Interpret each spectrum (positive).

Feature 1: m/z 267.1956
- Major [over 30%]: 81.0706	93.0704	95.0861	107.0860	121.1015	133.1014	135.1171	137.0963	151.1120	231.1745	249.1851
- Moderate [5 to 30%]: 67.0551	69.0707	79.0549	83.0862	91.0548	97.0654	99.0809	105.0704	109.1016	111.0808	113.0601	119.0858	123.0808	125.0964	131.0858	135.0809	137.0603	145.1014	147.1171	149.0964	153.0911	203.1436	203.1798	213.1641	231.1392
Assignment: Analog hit: FA 18:2;O3 | [M+H-2H2O]+ | delta -26.0157 | -C2H2. That gives C16H27O3+. The formula is firmer than the structure. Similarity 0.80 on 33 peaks. Observed at 13.0 min.
Annotated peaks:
  67.0551 C5H7+
  69.0707 C5H9+
  79.0549 C6H7+
  81.0706 C6H9+
  83.0862 C6H11+
  91.0548 C7H7+
  93.0704 C7H9+
  95.0861 C7H11+
  97.0654 C6H9O+
  99.0809 C6H11O+
  105.0704 C8H9+
  107.0860 C8H11+
  109.1016 C8H13+
  111.0808 C7H11O+
  119.0858 C9H11+
  121.1015 C9H13+
  123.0808 C8H11O+
  125.0964 C8H13O+
  131.0858 C10H11+
  133.1014 C10H13+
  135.0809 C9H11O+
  135.1171 C10H15+
  137.0963 C9H13O+
  145.1014 C11H13+
  147.1171 C11H15+
  149.0964 C10H13O+
  151.1120 C10H15O+
  203.1798 C15H23+
  213.1641 C16H21+
  231.1745 C16H23O+
  249.1851 C16H25O2+

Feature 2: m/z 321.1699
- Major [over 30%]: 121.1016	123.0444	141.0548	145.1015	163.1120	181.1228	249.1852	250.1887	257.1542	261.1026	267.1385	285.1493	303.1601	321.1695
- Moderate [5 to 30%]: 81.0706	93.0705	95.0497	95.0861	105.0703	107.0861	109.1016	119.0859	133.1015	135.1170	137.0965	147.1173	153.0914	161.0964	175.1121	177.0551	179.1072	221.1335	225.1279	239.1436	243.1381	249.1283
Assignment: C18H25O5+; most likely C18H24O5 as [M+H]+. No structure assigned. Confidence 0.92. Observed at 13.0 min.
Candidates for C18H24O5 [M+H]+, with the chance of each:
  CC12CCC3C(CCC4(O)C(O)C(=O)C=CC34O)C1CCC2=O (4%)
  Tricycloalternarene L, CC(CCC(=O)O)C1=CCC2(C)OC3=C(CC12)C(=O)CCC3O (3%)
  Tricycloalternarene a, CC(CCC(=O)O)C1=CCC2(C)OC3=C(CC12)C(=O)C(O)CC3 (3%)
  something else (90%)
Annotated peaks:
  81.0706 C6H9+
  93.0705 C7H9+
  95.0497 C6H7O+
  95.0861 C7H11+
  105.0703 C8H9+
  107.0861 C8H11+
  109.1016 C8H13+
  119.0859 C9H11+
  121.1016 C9H13+
  123.0444 C7H7O2+
  133.1015 C10H13+
  135.1170 C10H15+
  137.0965 C9H13O+
  141.0548 C7H9O3+
  145.1015 C11H13+
  147.1173 C11H15+
  153.0914 C9H13O2+
  161.0964 C11H13O+
  163.1120 C11H15O+
  175.1121 C12H15O+
  177.0551 C10H9O3+
  179.1072 C11H15O2+
  181.1228 C11H17O2+
  221.1335 C17H17+
  225.1279 C16H17O+
  239.1436 C17H19O+
  243.1381 C16H19O2+
  249.1283 C18H17O+
  249.1852 C16H25O2+
  257.1542 C17H21O2+
  267.1385 C18H19O2+
  285.1493 C18H21O3+
  303.1601 C18H23O4+
  321.1695 C18H25O5+ precursor

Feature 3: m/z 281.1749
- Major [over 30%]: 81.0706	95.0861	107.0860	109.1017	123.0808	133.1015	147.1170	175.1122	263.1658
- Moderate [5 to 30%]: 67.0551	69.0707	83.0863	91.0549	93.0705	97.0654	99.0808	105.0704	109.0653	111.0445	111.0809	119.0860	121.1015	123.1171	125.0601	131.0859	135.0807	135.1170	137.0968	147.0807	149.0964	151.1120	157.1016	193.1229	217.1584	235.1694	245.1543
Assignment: Composition C16H25O4+; not identified further. Confidence 1.00. Observed at 13.0 min.
Annotated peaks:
  67.0551 C5H7+
  69.0707 C5H9+
  81.0706 C6H9+
  83.0863 C6H11+
  91.0549 C7H7+
  93.0705 C7H9+
  95.0861 C7H11+
  97.0654 C6H9O+
  99.0808 C6H11O+
  105.0704 C8H9+
  107.0860 C8H11+
  109.0653 C7H9O+
  109.1017 C8H13+
  111.0445 C6H7O2+
  111.0809 C7H11O+
  119.0860 C9H11+
  121.1015 C9H13+
  123.0808 C8H11O+
  123.1171 C9H15+
  125.0601 C7H9O2+
  131.0859 C10H11+
  133.1015 C10H13+
  135.0807 C9H11O+
  135.1170 C10H15+
  137.0968 C9H13O+
  147.0807 C10H11O+
  147.1170 C11H15+
  149.0964 C10H13O+
  151.1120 C10H15O+
  175.1122 C12H15O+
  193.1229 C12H17O2+
  235.1694 C15H23O2+
  245.1543 C16H21O2+
  263.1658 C16H23O3+

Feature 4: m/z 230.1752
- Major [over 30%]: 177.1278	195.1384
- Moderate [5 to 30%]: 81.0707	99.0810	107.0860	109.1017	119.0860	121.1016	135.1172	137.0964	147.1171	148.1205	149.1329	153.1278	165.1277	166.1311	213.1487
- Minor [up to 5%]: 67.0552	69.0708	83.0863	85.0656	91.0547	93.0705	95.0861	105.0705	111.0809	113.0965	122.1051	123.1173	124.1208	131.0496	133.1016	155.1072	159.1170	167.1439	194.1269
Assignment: C12H24NO3+; most likely C12H20O3 as [M+NH4]+. No structure assigned. Confidence 0.93. Observed at 13.0 min.
Annotated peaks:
  81.0707 C6H9+
  99.0810 C6H11O+
  107.0860 C8H11+
  109.1017 C8H13+
  111.0809 C7H11O+
  119.0860 C9H11+
  121.1016 C9H13+
  123.1173 C9H15+
  135.1172 C10H15+
  137.0964 C9H13O+
  147.1171 C11H15+
  149.1329 C11H17+
  153.1278 C10H17O+
  165.1277 C11H17O+
  177.1278 C12H17O+
  195.1384 C12H19O2+
  213.1487 C12H21O3+

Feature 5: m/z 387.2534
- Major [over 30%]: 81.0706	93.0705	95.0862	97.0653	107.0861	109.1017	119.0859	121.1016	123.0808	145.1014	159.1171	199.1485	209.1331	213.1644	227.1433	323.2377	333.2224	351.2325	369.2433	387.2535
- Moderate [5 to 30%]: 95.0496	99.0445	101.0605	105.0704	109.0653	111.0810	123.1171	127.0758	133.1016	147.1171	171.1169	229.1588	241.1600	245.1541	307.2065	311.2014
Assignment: Composition C24H35O4+; not identified further. Confidence 1.00. Observed at 13.0 min.
Annotated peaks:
  81.0706 C6H9+
  93.0705 C7H9+
  95.0496 C6H7O+
  95.0862 C7H11+
  97.0653 C6H9O+
  99.0445 C5H7O2+
  101.0605 C5H9O2+
  105.0704 C8H9+
  107.0861 C8H11+
  109.0653 C7H9O+
  109.1017 C8H13+
  111.0810 C7H11O+
  119.0859 C9H11+
  121.1016 C9H13+
  123.0808 C8H11O+
  123.1171 C9H15+
  127.0758 C7H11O2+
  133.1016 C10H13+
  145.1014 C11H13+
  147.1171 C11H15+
  159.1171 C12H15+
  171.1169 C13H15+
  199.1485 C15H19+
  209.1331 C16H17+
  213.1644 C16H21+
  227.1433 C16H19O+
  229.1588 C16H21O+
  241.1600 C17H21O+
  245.1541 C16H21O2+
  307.2065 C22H27O+
  311.2014 C21H27O2+
  323.2377 C23H31O+
  333.2224 C24H29O+
  351.2325 C24H31O2+
  369.2433 C24H33O3+
  387.2535 C24H35O4+ precursor

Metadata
Organism or sample type: Mus musculus
Acquired on: Q-Exactive
Study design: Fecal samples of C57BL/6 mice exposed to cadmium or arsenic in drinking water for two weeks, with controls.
Run details: time: 2 weeks exposure; material: feces; medium: drinking water; method: nanoLC Q-Exactive positive DDA; strain: C57BL/6
Data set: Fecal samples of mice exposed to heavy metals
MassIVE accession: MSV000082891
